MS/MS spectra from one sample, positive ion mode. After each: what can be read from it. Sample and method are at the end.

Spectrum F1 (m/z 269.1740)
209.1531 100 C13H21O2+ (loss of C2H4O2)
165.1634 67 C12H21+
269.1741 59 C15H25O4+ precursor
109.1011 41 C8H13+
163.1478 36 C12H19+
251.1636 33 C15H23O3+ (loss of H2O)
123.1166 28 C9H15+
233.1532 24 C15H21O2+ (loss of 2 H2O)
153.0907 21 C9H13O2+
95.0854 21 C7H11+
205.1582 20 C14H21O+ (loss of CH2O2 + H2O)
151.1479 17 C11H19+
139.0752 16 C8H11O2+
181.1583 16 C12H21O+ (loss of C3H4O3)
191.1427 13 C13H19O+ (loss of C2H6O3)
167.0700 13 C9H11O3+
207.1375 10 C13H19O2+ (loss of C2H6O2)
181.0857 10 C10H13O3+ (loss of C5H12O)
107.0854 10 C8H11+
121.1010 9 C9H13+
167.1064 8 C10H15O2+
223.1689 8 C14H23O2+ (loss of CH2O2)
187.1477 7 C14H19+ (loss of CH6O4)
135.0801 7 C9H11O+
135.1167 7 C10H15+
179.1427 7 C12H19O+ (loss of C3H6O3)
137.0960 6 C9H13O+
125.0596 6 C7H9O2+
Call: Composition C15H25O4+; not identified further. Eluted at 165 s.

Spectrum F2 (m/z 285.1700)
239.1635 100 C14H23O3+ (loss of CH2O2)
285.1677 66 C15H25O5+ precursor
267.1581 50 C15H23O4+ (loss of H2O)
151.1477 27 C11H19+
151.0750 24 C9H11O2+
183.0647 24 C9H11O4+
197.0802 22 C10H13O4+ (loss of C5H12O)
137.0593 21 C8H9O2+
221.1529 20 C14H21O2+ (loss of CH2O2 + H2O)
165.0906 20 C10H13O2+
140.1430 17
211.1686 16 C13H23O2+ (loss of C2H2O3)
249.1476 15 C15H21O3+ (loss of 2 H2O)
175.1476 13 C13H19+
107.0853 11 C8H11+
155.0699 11 C8H11O3+
169.0855 11 C9H13O3+
203.1425 11 C14H19O+ (loss of CH6O4)
121.1009 11 C9H13+
140.1067 10
95.0854 10 C7H11+
223.1686 9 C14H23O2+ (loss of CH2O3)
123.0801 9 C8H11O+
211.0958 8 C11H15O4+ (loss of C4H10O)
179.0698 8
165.0541 7
109.0645 7 C7H9O+
207.1375 7 C13H19O2+ (loss of C2H6O3)
Call: Ion C15H25O5+, likely [M+H]+ of C15H24O5; structure open. Eluted at 171 s.

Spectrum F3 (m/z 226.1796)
226.1796 100 C13H24NO2+ precursor
180.1741 37 C12H22N+ (loss of CH2O2)
208.1689 31 C13H22NO+ (loss of H2O)
163.1477 23 C12H19+ (loss of CH5NO2)
198.1847 15 C12H24NO+ (loss of CO)
181.1582 13 C12H21O+ (loss of CH3NO)
173.1321 6 C13H17+ (loss of 2 H2O + NH3)
95.0854 5 C7H11+
121.1010 5 C9H13+
107.0853 4 C8H11+
209.1529 4 C13H21O2+ (loss of NH3)
97.1010 4 C7H13+
124.1117 3 C8H14N+
114.0911 3 C6H12NO+
111.0804 2 C7H11O+
190.1585 2 C13H20N+ (loss of 2 H2O)
123.1165 2 C9H15+
97.0647 2 C6H9O+
191.1425 2 C13H19O+ (loss of H2O + NH3)
138.1275 2 C9H16N+ (loss of C4H8O2)
128.1067 2 C7H14NO+ (loss of C6H10O)
100.0755 2 C5H10NO+
152.1066 2 C9H14NO+ (loss of C4H10O)
93.0697 2 C7H9+
109.1008 2 C8H13+
125.0957 1
135.1166 1
131.0852 1
Call: Composition C13H24NO2+; not identified further. Eluted at 237 s.

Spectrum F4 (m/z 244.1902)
226.1794 100 C13H24NO2+ (loss of H2O)
244.1907 39 C13H26NO3+ precursor
226.2155 24
132.1015 21 C6H14NO2+
208.1688 20 C13H22NO+ (loss of 2 H2O)
146.0807 13 C6H12NO3+ (loss of C7H14)
180.1741 13 C12H22N+ (loss of CH2O2 + H2O)
202.1064 12
198.1844 9 C12H24NO+ (loss of CH2O2)
163.1471 8 C12H19+ (loss of CH7NO3)
226.1426 7
181.1576 5 C12H21O+ (loss of CH5NO2)
227.1633 5 C13H23O3+ (loss of NH3)
123.1165 5 C9H15+
152.1070 5
138.1274 4 C9H16N+
139.0755 4
123.0799 4
170.1164 4
156.1373 3
186.1120 3
98.0965 3
227.1251 3
141.0898 3
155.0798 3
102.0536 3
167.1044 2
113.0542 2
Call: Ion C13H26NO3+, likely [M+H]+ of C13H25NO3; structure open. Eluted at 237 s.

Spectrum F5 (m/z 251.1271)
233.1166 100 C14H17O3+ (loss of H2O)
205.1217 54 C13H17O2+ (loss of CH2O2)
149.0593 38 C9H9O2+
178.0858 6
251.1256 6 C14H19O4+ precursor
123.1165 3
123.0803 2
125.0594 2
178.1221 1
167.1063 1
129.0541 1
Call: Ion C14H19O4+, likely [M+H]+ of C14H18O4; structure open. Likely class: Organooxygen compounds. Eluted at 240 s.
Ranked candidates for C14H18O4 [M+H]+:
  5-(4-ethoxyphenyl)-3-methyl-5-oxopentanoic acid, CCOc1ccc(C(=O)CC(C)CC(=O)O)cc1, p=0.22
  6-(4-ethoxyphenyl)-6-oxohexanoic acid, CCOc1ccc(C(=O)CCCCC(=O)O)cc1, p=0.17
  other, p=0.61

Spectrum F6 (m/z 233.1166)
205.1219 100 C13H17O2+ (loss of CO)
149.0595 80 C9H9O2+ (loss of C5H8O)
233.1168 57 C14H17O3+ precursor
121.0283 4 C7H5O2+
177.0909 2
Call: Composition C14H17O3+; not identified further. Likely class: Organooxygen compounds. Eluted at 241 s.

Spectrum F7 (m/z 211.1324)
151.1116 100 C10H15O+ (loss of C2H4O2)
211.1320 49 C12H19O3+ precursor
193.1220 47 C12H17O2+ (loss of H2O)
147.1166 32 C11H15+ (loss of CH2O2 + H2O)
165.1271 16 C11H17O+ (loss of CH2O2)
175.1114 16 C12H15O+ (loss of 2 H2O)
123.0803 12 C8H11O+ (loss of C4H8O2)
119.0853 9 C9H11+ (loss of C3H8O3)
123.1166 8 C9H15+ (loss of C3H4O3)
107.0855 7 C8H11+
153.0907 6 C9H13O2+ (loss of C3H6O)
115.0753 6 C6H11O2+ (loss of C6H8O)
137.0959 5 C9H13O+ (loss of C3H6O2)
155.0813 5
109.1011 5 C8H13+
109.0648 4 C7H9O+
97.0648 4 C6H9O+
111.0803 4 C7H11O+
193.1694 4
164.1066 4
169.1221 4
121.1011 4
133.1009 4
113.0595 4
151.0754 4
149.1322 3
193.0856 3
165.0903 3
Call: Ion C12H19O3+, likely [M+H]+ of C12H18O3; structure open. Eluted at 259 s.

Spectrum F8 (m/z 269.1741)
269.1707 100
209.1529 71 C13H21O2+ (loss of C2H4O2)
165.1633 58 C12H21+
123.1165 57 C9H15+
109.1010 40 C8H13+
163.1477 40 C12H19+
251.1628 37 C15H23O3+ (loss of H2O)
140.1068 36
153.0906 34 C9H13O2+
205.1581 30 C14H21O+ (loss of CH2O2 + H2O)
233.1531 29 C15H21O2+ (loss of 2 H2O)
123.0802 25 C8H11O+
95.0854 24 C7H11+
181.0854 23 C10H13O3+ (loss of C5H12O)
135.0801 23 C9H11O+
167.0699 22 C9H11O3+
139.0750 22 C8H11O2+
140.1431 21
137.0957 20 C9H13O+
196.1328 20
195.1000 20 C11H15O3+ (loss of C4H10O)
107.0854 17 C8H11+
121.1009 17 C9H13+
135.1165 17 C10H15+
223.1686 16 C14H23O2+ (loss of CH2O2)
196.1692 15
181.1581 15 C12H21O+ (loss of C3H4O3)
149.0959 13 C10H13O+
Call: Composition C15H25O4+; not identified further. Eluted at 297 s.

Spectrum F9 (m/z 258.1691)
113.0594 100 C6H9O2+
223.1321 73 C13H19O3+ (loss of H2O + NH3)
111.0802 68 C7H11O+
241.1427 46 C13H21O4+ (loss of NH3)
258.1721 22 C13H24NO4+ precursor
195.1374 19 C12H19O2+ (loss of CH5NO2)
205.1214 10 C13H17O2+ (loss of 2 H2O + NH3)
170.1363 8
177.1265 7 C12H17O+ (loss of CH7NO3)
123.1167 6 C9H15+
169.1326 6
184.1320 6 C10H18NO2+ (loss of C3H6O2)
126.0908 5
240.1951 5
116.0705 4
139.1308 4
130.0860 4
99.0917 3
138.1271 3
109.1008 3
154.1343 3
182.1537 3
198.1672 3
127.0941 3
140.1429 3
241.1048 2
124.1195 2
240.1616 2
Call: Composition C13H24NO4+; not identified further. Eluted at 302 s.

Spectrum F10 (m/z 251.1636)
251.1623 100 C15H23O3+ precursor
123.0802 75 C8H11O+
233.1167 27
233.1526 24 C15H21O2+ (loss of H2O)
191.1426 23 C13H19O+ (loss of C2H4O2)
147.1165 23 C11H15+
187.1477 22 C14H19+ (loss of CH2O2 + H2O)
151.0724 18
159.1165 17 C12H15+ (loss of C3H8O3)
113.0595 16 C6H9O2+
205.1216 15 C13H17O2+ (loss of C2H6O)
137.0958 11 C9H13O+
121.1010 11 C9H13+
193.1216 10 C12H17O2+ (loss of C3H6O)
119.0853 10 C9H11+
175.1112 10 C12H15O+ (loss of C3H8O2)
215.1425 10 C15H19O+ (loss of 2 H2O)
111.0439 9 C6H7O2+
149.0593 9 C9H9O2+
209.1531 8 C13H21O2+ (loss of C2H2O)
133.1008 8 C10H13+
173.1319 7 C13H17+ (loss of C2H6O3)
109.0646 7 C7H9O+
205.1579 7 C14H21O+ (loss of CH2O2)
109.1010 7 C8H13+
193.0836 6
191.1062 5 C12H15O2+ (loss of C3H8O)
135.0802 5 C9H11O+
Call: Ion C15H23O3+, likely [M+H]+ of C15H22O3; structure open. Eluted at 304 s.

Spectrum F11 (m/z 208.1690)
180.1742 100 C12H22N+ (loss of CO)
208.1682 82 C13H22NO+ precursor
124.1119 25 C8H14N+ (loss of C5H8O)
138.1272 19 C9H16N+ (loss of C4H6O)
190.1581 18 C13H20N+ (loss of H2O)
149.0957 17 C10H13O+ (loss of C3H9N)
150.0992 14
110.0962 13 C7H12N+ (loss of C6H10O)
162.1352 12
107.0855 11 C8H11+
163.1479 10 C12H19+ (loss of CH3NO)
190.1328 10
121.1012 9 C9H13+ (loss of C4H9NO)
149.0593 8
96.0806 7 C6H10N+
134.1041 7
126.0910 6 C7H12NO+ (loss of C6H10)
95.0855 6 C7H11+
93.0697 6 C7H9+
98.0961 6 C6H12N+
190.0947 5
190.1183 5
137.1076 5
166.1229 4 C10H16NO+ (loss of C3H6)
135.0806 4
113.0592 3
119.0854 3
148.1171 3
Call: Composition C13H22NO+; not identified further. Eluted at 327 s.

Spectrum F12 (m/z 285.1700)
285.1675 100 C15H25O5+ precursor
239.1636 83 C14H23O3+ (loss of CH2O2)
267.1579 48 C15H23O4+ (loss of H2O)
183.0648 23 C9H11O4+
249.1478 15 C15H21O3+ (loss of 2 H2O)
221.1530 13 C14H21O2+ (loss of CH2O2 + H2O)
151.1477 13 C11H19+
165.0907 12 C10H13O2+
151.0750 9 C9H11O2+
137.0595 8 C8H9O2+
211.1687 8 C13H23O2+ (loss of C2H2O3)
155.0698 8 C8H11O3+
211.0958 8 C11H15O4+ (loss of C4H10O)
203.1427 7 C14H19O+ (loss of CH6O4)
222.9682 7
227.1746 7
223.1685 7 C14H23O2+ (loss of CH2O3)
207.1374 6 C13H19O2+ (loss of C2H6O3)
197.0804 6 C10H13O4+ (loss of C5H12O)
165.0541 6
121.1009 6 C9H13+
175.1482 5 C13H19+
193.0853 5
179.1058 5 C11H15O2+
95.0854 5 C7H11+
160.9763 4
137.0956 4 C9H13O+
139.0750 4 C8H11O2+
Call: Composition C15H25O5+; not identified further. Eluted at 330 s.

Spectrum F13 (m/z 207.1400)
207.1374 100 C13H19O2+ precursor
149.0958 30 C10H13O+ (loss of C3H6O)
133.1010 15 C10H13+ (loss of C3H6O2)
161.1321 13 C12H17+ (loss of CH2O2)
189.1270 12 C13H17O+ (loss of H2O)
189.0906 7
165.1270 6 C11H17O+ (loss of C2H2O)
151.0751 6 C9H11O2+ (loss of C4H8)
119.0854 5 C9H11+ (loss of C4H8O2)
161.0957 5 C11H13O+ (loss of C2H6O)
165.0907 4 C10H13O2+ (loss of C3H6)
179.1428 4 C12H19O+ (loss of CO)
113.0595 4 C6H9O2+ (loss of C7H10)
147.1165 3 C11H15+ (loss of C2H4O2)
137.0958 3 C9H13O+ (loss of C4H6O)
121.1010 3 C9H13+ (loss of C4H6O2)
123.0801 3 C8H11O+ (loss of C5H8O)
163.1114 2 C11H15O+ (loss of C2H4O)
135.0801 2 C9H11O+ (loss of C4H8O)
147.0802 2 C10H11O+ (loss of C3H8O)
179.1065 2 C11H15O2+ (loss of C2H4)
107.0854 2 C8H11+
105.0699 2 C8H9+
133.0647 2 C9H9O+ (loss of C4H10O)
124.1117 2
137.1071 2
151.1115 1 C10H15O+ (loss of C3H4O)
121.0647 1 C8H9O+ (loss of C5H10O)
Call: Composition C13H19O2+; not identified further. Eluted at 336 s.

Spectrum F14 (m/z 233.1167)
233.1162 100 C14H17O3+ precursor
187.1113 71 C13H15O+ (loss of CH2O2)
205.1217 41 C13H17O2+ (loss of CO)
111.0439 39 C6H7O2+
215.1061 39 C14H15O2+ (loss of H2O)
149.0594 38 C9H9O2+ (loss of C5H8O)
135.0801 10 C9H11O+ (loss of C5H6O2)
191.1062 10 C12H15O2+ (loss of C2H2O)
123.0802 8 C8H11O+
159.0802 6 C11H11O+ (loss of C3H6O2)
95.0490 6 C6H7O+
191.1426 6
215.1430 5
177.0907 5 C11H13O2+ (loss of C3H4O)
175.1114 4 C12H15O+ (loss of C2H2O2)
137.0958 4 C9H13O+ (loss of C5H4O2)
205.0854 4 C12H13O3+ (loss of C2H4)
173.0960 4 C12H13O+ (loss of C2H4O2)
161.0958 4 C11H13O+ (loss of C3H4O2)
162.0672 4
173.1323 3
175.0753 3 C11H11O2+ (loss of C3H6O)
187.0731 3
163.0750 3 C10H11O2+ (loss of C4H6O)
159.1166 3 C12H15+ (loss of C2H2O3)
187.1490 3
147.0799 3
189.1267 2
Call: Composition C14H17O3+; not identified further. Eluted at 344 s.

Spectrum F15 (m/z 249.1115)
149.0593 100 C9H9O2+
189.0906 23 C12H13O2+ (loss of C2H4O2)
249.1115 21 C14H17O4+ precursor
203.1061 11 C13H15O2+ (loss of CH2O2)
221.1166 10 C13H17O3+ (loss of CO)
121.0282 8 C7H5O2+
175.0750 7 C11H11O2+ (loss of C3H6O2)
175.1113 7 C12H15O+ (loss of C2H2O3)
231.1011 5 C14H15O3+ (loss of H2O)
99.0439 4
179.1064 3
231.1371 2
135.0801 2
203.1425 2
207.1375 2
137.0957 1
231.1732 1
161.0961 1
123.0802 1
105.0334 1
127.0387 1
111.0439 1
113.0594 1
189.1287 1
147.0800 1
205.1217 1
Call: Composition C14H17O4+; not identified further. Eluted at 359 s.

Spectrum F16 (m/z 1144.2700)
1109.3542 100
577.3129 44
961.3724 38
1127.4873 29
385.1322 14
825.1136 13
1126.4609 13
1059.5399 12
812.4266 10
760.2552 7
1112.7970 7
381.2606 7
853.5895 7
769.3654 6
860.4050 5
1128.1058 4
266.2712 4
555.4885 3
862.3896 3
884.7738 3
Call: Unknown. Eluted at 364 s.

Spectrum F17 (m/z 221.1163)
99.0439 100 C5H7O2+
221.1166 28 C13H17O3+ precursor
175.1112 11 C12H15O+ (loss of CH2O2)
203.1060 9 C13H15O2+ (loss of H2O)
163.1114 6 C11H15O+ (loss of C2H2O2)
175.0751 4 C11H11O2+ (loss of C2H6O)
147.0800 4 C10H11O+ (loss of C3H6O2)
161.1320 3
203.1425 3
179.1426 3
161.0956 3
179.1063 3
135.0801 3
119.0852 2
149.0593 2
203.1781 2
123.0802 2
121.1009 2
133.0646 2
175.1469 1
137.0956 1
151.0733 1
133.1008 1
147.1164 1
193.0855 1
151.1113 1
Call: Composition C13H17O3+; not identified further. Eluted at 375 s.

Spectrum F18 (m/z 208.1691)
208.1683 100 C13H22NO+ precursor
180.1742 47 C12H22N+ (loss of CO)
190.0938 10
124.1119 10 C8H14N+ (loss of C5H8O)
190.1578 8 C13H20N+ (loss of H2O)
138.1275 7 C9H16N+ (loss of C4H6O)
110.0962 7 C7H12N+ (loss of C6H10O)
107.0854 5 C8H11+
163.1476 4 C12H19+ (loss of CH3NO)
95.0853 3 C7H11+
121.1010 3 C9H13+ (loss of C4H9NO)
96.0806 3 C6H10N+
162.0991 3
150.0986 3
93.0698 3 C7H9+
151.0753 3
173.1336 2
149.0951 2 C10H13O+ (loss of C3H9N)
150.0628 2
135.1166 2 C10H15+ (loss of C3H7NO)
190.1203 2
97.1009 2
149.0594 2
98.0963 2
167.0613 1
125.0702 1
138.0935 1
135.0794 1
Call: Composition C13H22NO+; not identified further. Eluted at 394 s.

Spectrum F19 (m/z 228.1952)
228.1952 100 C13H26NO2+ precursor
175.1478 48 C13H19+ (loss of 2 H2O + NH3)
210.1846 37 C13H24NO+ (loss of H2O)
95.0854 30 C7H11+
109.1010 30 C8H13+
193.1583 29 C13H21O+ (loss of H2O + NH3)
211.1687 13 C13H23O2+ (loss of NH3)
97.1011 12 C7H13+
133.1009 11 C10H13+ (loss of C3H13NO2)
200.2003 10 C12H26NO+ (loss of CO)
119.0853 8 C9H11+
151.1477 8 C11H19+ (loss of C2H7NO2)
137.0957 6
147.1165 5 C11H15+ (loss of C2H11NO2)
111.0803 5 C7H11O+
123.1165 5 C9H15+
149.1320 4 C11H17+ (loss of C2H9NO2)
93.0697 3 C7H9+
97.0646 3 C6H9O+
129.0906 3 C7H13O2+ (loss of C6H13N)
165.1633 3 C12H21+ (loss of CH5NO2)
135.1163 3 C10H15+ (loss of C3H11NO2)
151.1112 3 C10H15O+ (loss of C3H11NO)
111.1164 3 C8H15+
123.0801 3 C8H11O+
107.0853 2 C8H11+
99.0807 2 C6H11O+
105.0700 2 C8H9+
Call: Composition C13H26NO2+; not identified further. Likely class: Fatty Acyls. Eluted at 400 s.

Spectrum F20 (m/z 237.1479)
219.1372 100 C14H19O2+ (loss of H2O)
149.0592 68 C9H9O2+ (loss of C5H12O)
237.1478 20 C14H21O3+ precursor
115.0751 9 C6H11O2+
195.0355 5
116.9677 4
163.1475 4 C12H19+ (loss of C2H2O3)
121.0281 3
219.1779 3
201.1268 3
135.0801 2
161.0956 2
123.0801 2
97.0647 2
121.1009 1
179.1428 1
123.1166 1
Call: Ion C14H21O3+, likely [M+H]+ of C14H20O3; structure open. Likely class: Organooxygen compounds. Eluted at 418 s.

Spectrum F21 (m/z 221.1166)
193.0854 100 C11H13O3+ (loss of C2H4)
221.1165 98 C13H17O3+ precursor
149.0593 37 C9H9O2+ (loss of C4H8O)
203.1061 36 C13H15O2+ (loss of H2O)
121.0645 23 C8H9O+
149.0957 19 C10H13O+ (loss of C3H4O2)
151.0750 14 C9H11O2+ (loss of C4H6O)
175.1112 12 C12H15O+ (loss of CH2O2)
135.0801 11 C9H11O+ (loss of C4H6O2)
177.0905 10 C11H13O2+ (loss of C2H4O)
163.1114 10 C11H15O+ (loss of C2H2O2)
165.0906 9 C10H13O2+ (loss of C3H4O)
165.0542 9 C9H9O3+ (loss of C4H8)
179.0698 8 C10H11O3+ (loss of C3H6)
179.1062 7 C11H15O2+ (loss of C2H2O)
203.1422 7
175.0751 6 C11H11O2+ (loss of C2H6O)
99.0439 6 C5H7O2+
107.0490 6 C7H7O+
147.0800 5 C10H11O+ (loss of C3H6O2)
131.0489 5 C9H7O+ (loss of C4H10O2)
105.0697 4
137.0593 3
123.0799 3
147.0438 3
161.0955 3
177.1267 3
133.0643 3
Call: Composition C13H17O3+; not identified further. Eluted at 435 s.

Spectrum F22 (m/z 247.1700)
247.1683 100 C16H23O2+ precursor
149.0592 25 C9H9O2+ (loss of C7H14)
201.1267 15 C14H17O+ (loss of C2H6O)
229.1581 15 C16H21O+ (loss of H2O)
229.1217 11
147.0800 8 C10H11O+
189.1267 6 C13H17O+ (loss of C3H6O)
219.1373 5 C14H19O2+ (loss of C2H4)
135.0800 5 C9H11O+
191.1061 5 C12H15O2+ (loss of C4H8)
149.0957 4 C10H13O+ (loss of C6H10O)
173.0955 4 C12H13O+ (loss of C4H10O)
203.1424 4 C14H19O+ (loss of C2H4O)
125.0957 3 C8H13O+
163.1112 3 C11H15O+ (loss of C5H8O)
175.1111 3 C12H15O+ (loss of C4H8O)
125.0594 2 C7H9O2+
107.0853 2 C8H11+
187.1110 2 C13H15O+ (loss of C3H8O)
177.0906 2 C11H13O2+ (loss of C5H10)
97.1009 2 C7H13+
179.1060 1 C11H15O2+ (loss of C5H8)
219.1006 1
161.0956 1 C11H13O+ (loss of C5H10O)
205.1219 1 C13H17O2+ (loss of C3H6)
151.0750 1 C9H11O2+ (loss of C7H12)
205.0850 1
121.0280 1
Call: Composition C16H23O2+; not identified further. Eluted at 464 s.

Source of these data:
Source: Homo sapiens
Acquired on: LTQ Orbitrap Velos
Preparation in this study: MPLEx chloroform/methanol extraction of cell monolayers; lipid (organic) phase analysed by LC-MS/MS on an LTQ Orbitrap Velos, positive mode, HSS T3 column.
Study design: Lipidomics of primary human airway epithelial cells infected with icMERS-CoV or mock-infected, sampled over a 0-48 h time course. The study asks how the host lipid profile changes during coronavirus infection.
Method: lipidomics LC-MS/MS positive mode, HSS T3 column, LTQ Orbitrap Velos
Time: 0 h
Treatment: mock infection
Material: primary human airway epithelial cells
Study: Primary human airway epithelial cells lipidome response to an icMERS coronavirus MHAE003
